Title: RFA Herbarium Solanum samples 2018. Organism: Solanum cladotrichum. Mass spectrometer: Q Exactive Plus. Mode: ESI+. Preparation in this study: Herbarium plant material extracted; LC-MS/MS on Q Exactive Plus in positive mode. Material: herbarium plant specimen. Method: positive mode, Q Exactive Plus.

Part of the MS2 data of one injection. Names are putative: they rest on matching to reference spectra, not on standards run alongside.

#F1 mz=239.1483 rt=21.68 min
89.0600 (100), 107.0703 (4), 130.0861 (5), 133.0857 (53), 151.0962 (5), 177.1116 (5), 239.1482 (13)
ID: Ion formula C10H23O6+; adduct and structure open. Class: Organooxygen compounds.
Annotated peaks: 89.0600: C4H9O2+; 133.0857: C6H13O3+; 151.0962: C6H15O4+ (C4H8O2 lost); 177.1116: C8H17O4+ (C2H6O2 lost); 239.1482: C10H23O6+ precursor

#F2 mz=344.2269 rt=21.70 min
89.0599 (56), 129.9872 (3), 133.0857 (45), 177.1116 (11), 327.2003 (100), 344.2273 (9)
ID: [M+NH4]+ of C14H30O8: heptaethylene glycol, OCCOCCOCCOCCOCCOCCOCCO. Class: Organooxygen compounds.
Chance of each structure for C14H30O8 [M+NH4]+: heptaethylene glycol, OCCOCCOCCOCCOCCOCCOCCO: 0.94; none of these: 0.06
Annotated peaks: 89.0599: C4H9O2+; 133.0857: C6H13O3+; 177.1116: C8H17O4+; 327.2003: C14H31O8+ (NH3 lost); 344.2273: C14H34NO8+ precursor

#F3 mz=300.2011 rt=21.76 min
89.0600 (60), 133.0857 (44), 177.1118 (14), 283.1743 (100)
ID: [M+NH4]+ of C12H26O7: Hexaethylene glycol, OCCOCCOCCOCCOCCOCCO. Class: Organooxygen compounds.
Chance of each structure for C12H26O7 [M+NH4]+: Hexaethylene glycol, OCCOCCOCCOCCOCCOCCO: 0.94; none of these: 0.06
Annotated peaks: 89.0600: C4H9O2+; 133.0857: C6H13O3+; 283.1743: C12H27O7+ (NH3 lost)

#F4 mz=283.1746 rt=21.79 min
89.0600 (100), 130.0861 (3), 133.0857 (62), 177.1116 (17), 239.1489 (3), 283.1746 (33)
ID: Hexaethylene glycol, C12H26O7, [M+H]+, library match (level 2). SMILES OCCOCCOCCOCCOCCOCCO. Belongs to Organic oxygen compounds > Organooxygen compounds. Possibly an in-source product of F3.
Annotated peaks: 89.0600: C4H9O2+; 133.0857: C6H13O3+; 177.1116: C8H17O4+; 239.1489: C10H23O6+ (C2H4O lost); 283.1746: C12H27O7+ precursor

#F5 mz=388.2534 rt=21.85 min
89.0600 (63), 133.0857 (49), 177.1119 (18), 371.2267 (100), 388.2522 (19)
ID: [M+NH4]+ of C16H34O9: Octaethylene glycol, OCCOCCOCCOCCOCCOCCOCCOCCO. Class: Organooxygen compounds.
Chance of each structure for C16H34O9 [M+NH4]+: Octaethylene glycol, OCCOCCOCCOCCOCCOCCOCCOCCO: 0.92; none of these: 0.08
Annotated peaks: 89.0600: C4H9O2+; 133.0857: C6H13O3+; 177.1119: C8H17O4+; 371.2267: C16H35O9+ (NH3 lost); 388.2522: C16H38NO9+ precursor

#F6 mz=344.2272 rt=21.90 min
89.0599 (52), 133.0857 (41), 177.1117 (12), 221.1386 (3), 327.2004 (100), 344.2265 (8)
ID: [M+NH4]+ of C14H30O8: heptaethylene glycol, OCCOCCOCCOCCOCCOCCOCCO. Class: Organooxygen compounds.
Chance of each structure for C14H30O8 [M+NH4]+: heptaethylene glycol, OCCOCCOCCOCCOCCOCCOCCO: 0.94; none of these: 0.06
Annotated peaks: 89.0599: C4H9O2+; 133.0857: C6H13O3+; 177.1117: C8H17O4+; 327.2004: C14H31O8+ (NH3 lost); 344.2265: C14H34NO8+ precursor

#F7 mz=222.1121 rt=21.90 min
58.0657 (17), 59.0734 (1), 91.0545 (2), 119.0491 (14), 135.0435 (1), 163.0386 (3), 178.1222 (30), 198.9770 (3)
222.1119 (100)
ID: Ion formula C12H16NO3+; adduct and structure open.
Chance of each structure for C12H16NO3 [M]+: C[N+](C)(C)CC(=O)c1ccc(C(=O)O)cc1 (in silico): 0.09; C[N+](C)(C)C(C(=O)O)C(=O)c1ccccc1 (in silico): 0.07; none of these: 0.84
Annotated peaks: 58.0657: C3H8N+; 91.0545: C7H7+; 119.0491: C8H7O+; 163.0386: C9H7O3+ (C3H9N lost); 178.1222: C11H16NO+ (CO2 lost); 222.1119: C12H16NO3+ precursor

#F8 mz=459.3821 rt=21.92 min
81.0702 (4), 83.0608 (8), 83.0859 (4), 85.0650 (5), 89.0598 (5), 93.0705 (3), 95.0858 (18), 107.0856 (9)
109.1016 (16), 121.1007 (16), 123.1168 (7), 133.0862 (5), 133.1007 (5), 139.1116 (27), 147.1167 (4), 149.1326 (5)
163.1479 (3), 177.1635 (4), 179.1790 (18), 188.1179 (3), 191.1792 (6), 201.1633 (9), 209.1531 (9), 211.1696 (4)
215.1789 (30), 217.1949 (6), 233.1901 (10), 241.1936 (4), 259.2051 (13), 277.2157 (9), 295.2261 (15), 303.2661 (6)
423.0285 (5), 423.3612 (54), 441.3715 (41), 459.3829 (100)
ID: Ion formula C30H51O3+; adduct and structure open.
Annotated peaks: 81.0702: C6H9+; 83.0859: C6H11+; 85.0650: C5H9O+; 93.0705: C7H9+; 95.0858: C7H11+; 107.0856: C8H11+; 109.1016: C8H13+; 121.1007: C9H13+; 123.1168: C9H15+; 133.1007: C10H13+; 139.1116: C9H15O+; 147.1167: C11H15+; 149.1326: C11H17+; 163.1479: C12H19+; 177.1635: C13H21+; 179.1790: C13H23+; 191.1792: C14H23+; 201.1633: C15H21+; 209.1531: C13H21O2+; 211.1696: C13H23O2+; 215.1789: C16H23+; 217.1949: C16H25+; 233.1901: C16H25O+; 259.2051: C18H27O+; 277.2157: C18H29O2+; 295.2261: C18H31O3+; 423.3612: C30H47O+ (2 H2O lost); 441.3715: C30H49O2+ (H2O lost); 459.3829: C30H51O3+ precursor

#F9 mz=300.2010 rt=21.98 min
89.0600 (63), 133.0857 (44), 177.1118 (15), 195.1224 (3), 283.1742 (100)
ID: [M+NH4]+ of C12H26O7: Hexaethylene glycol, OCCOCCOCCOCCOCCOCCO. Class: Organooxygen compounds.
Chance of each structure for C12H26O7 [M+NH4]+: Hexaethylene glycol, OCCOCCOCCOCCOCCOCCO: 0.94; none of these: 0.06
Annotated peaks: 89.0600: C4H9O2+; 133.0857: C6H13O3+; 283.1742: C12H27O7+ (NH3 lost)

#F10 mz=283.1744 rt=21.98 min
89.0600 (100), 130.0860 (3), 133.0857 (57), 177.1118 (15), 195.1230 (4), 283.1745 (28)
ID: [M+H]+ of Hexaethylene glycol (C12H26O7); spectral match. OCCOCCOCCOCCOCCOCCO Isomers are not excluded. Belongs to Organooxygen compounds. Co-elutes with F9, which gives this ion as a fragment: possibly formed in the source.
Annotated peaks: 89.0600: C4H9O2+; 133.0857: C6H13O3+; 177.1118: C8H17O4+; 195.1230: C8H19O5+ (C4H8O2 lost); 283.1745: C12H27O7+ precursor

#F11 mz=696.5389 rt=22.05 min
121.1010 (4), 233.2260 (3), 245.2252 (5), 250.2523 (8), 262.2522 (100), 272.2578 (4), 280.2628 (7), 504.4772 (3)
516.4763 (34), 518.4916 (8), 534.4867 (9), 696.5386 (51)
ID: Likely formula C40H73NO8 ([M+H]+, ion C40H74NO8+). Class: Sphingolipids.
Annotated peaks: 121.1010: C9H13+; 245.2252: C18H29+; 250.2523: C17H32N+; 262.2522: C18H32N+; 272.2578: C16H34NO2+; 280.2628: C18H34NO+; 516.4763: C34H62NO2+; 518.4916: C34H64NO2+; 534.4867: C34H64NO3+; 696.5386: C40H74NO8+ precursor

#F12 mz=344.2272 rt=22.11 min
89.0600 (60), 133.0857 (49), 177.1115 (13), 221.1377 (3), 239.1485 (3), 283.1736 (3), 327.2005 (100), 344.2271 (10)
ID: [M+NH4]+ of C14H30O8: heptaethylene glycol, OCCOCCOCCOCCOCCOCCOCCO. Class: Organooxygen compounds.
Chance of each structure for C14H30O8 [M+NH4]+: heptaethylene glycol, OCCOCCOCCOCCOCCOCCOCCO: 0.94; none of these: 0.06
Annotated peaks: 89.0600: C4H9O2+; 133.0857: C6H13O3+; 177.1115: C8H17O4+; 327.2005: C14H31O8+ (NH3 lost); 344.2271: C14H34NO8+ precursor

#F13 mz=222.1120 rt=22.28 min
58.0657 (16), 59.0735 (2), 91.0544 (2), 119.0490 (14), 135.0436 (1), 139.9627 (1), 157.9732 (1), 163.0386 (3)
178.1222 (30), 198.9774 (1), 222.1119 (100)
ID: Ion formula C12H16NO3+; adduct and structure open.
Chance of each structure for C12H16NO3 [M]+: C[N+](C)(C)CC(=O)c1ccc(C(=O)O)cc1 (in silico): 0.09; C[N+](C)(C)C(C(=O)O)C(=O)c1ccccc1 (in silico): 0.07; none of these: 0.84
Annotated peaks: 58.0657: C3H8N+; 91.0544: C7H7+; 119.0490: C8H7O+; 135.0436: C8H7O2+ (C4H9NO lost); 163.0386: C9H7O3+ (C3H9N lost); 178.1222: C11H16NO+ (CO2 lost); 222.1119: C12H16NO3+ precursor

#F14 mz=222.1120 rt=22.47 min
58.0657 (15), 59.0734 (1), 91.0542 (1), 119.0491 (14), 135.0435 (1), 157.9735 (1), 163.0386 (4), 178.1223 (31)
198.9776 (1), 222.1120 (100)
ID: Ion formula C12H16NO3+; adduct and structure open.
Chance of each structure for C12H16NO3 [M]+: C[N+](C)(C)CC(=O)c1ccc(C(=O)O)cc1 (in silico): 0.09; C[N+](C)(C)C(C(=O)O)C(=O)c1ccccc1 (in silico): 0.07; none of these: 0.84
Annotated peaks: 58.0657: C3H8N+; 119.0491: C8H7O+; 163.0386: C9H7O3+ (C3H9N lost); 178.1223: C11H16NO+ (CO2 lost); 222.1120: C12H16NO3+ precursor

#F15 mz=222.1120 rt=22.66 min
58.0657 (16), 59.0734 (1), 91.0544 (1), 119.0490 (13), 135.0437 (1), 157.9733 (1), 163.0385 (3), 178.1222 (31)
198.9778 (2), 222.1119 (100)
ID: Ion formula C12H16NO3+; adduct and structure open.
Chance of each structure for C12H16NO3 [M]+: C[N+](C)(C)CC(=O)c1ccc(C(=O)O)cc1 (in silico): 0.09; C[N+](C)(C)C(C(=O)O)C(=O)c1ccccc1 (in silico): 0.07; none of these: 0.84
Annotated peaks: 58.0657: C3H8N+; 119.0490: C8H7O+; 135.0437: C8H7O2+ (C4H9NO lost); 163.0385: C9H7O3+ (C3H9N lost); 178.1222: C11H16NO+ (CO2 lost); 222.1119: C12H16NO3+ precursor

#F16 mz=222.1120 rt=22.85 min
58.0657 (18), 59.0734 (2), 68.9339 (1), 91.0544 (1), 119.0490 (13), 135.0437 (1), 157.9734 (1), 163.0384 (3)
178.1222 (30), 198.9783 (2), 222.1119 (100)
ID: Ion formula C12H16NO3+; adduct and structure open.
Chance of each structure for C12H16NO3 [M]+: C[N+](C)(C)CC(=O)c1ccc(C(=O)O)cc1 (in silico): 0.09; C[N+](C)(C)C(C(=O)O)C(=O)c1ccccc1 (in silico): 0.07; none of these: 0.84
Annotated peaks: 58.0657: C3H8N+; 91.0544: C7H7+; 119.0490: C8H7O+; 163.0384: C9H7O3+ (C3H9N lost); 178.1222: C11H16NO+ (CO2 lost); 222.1119: C12H16NO3+ precursor
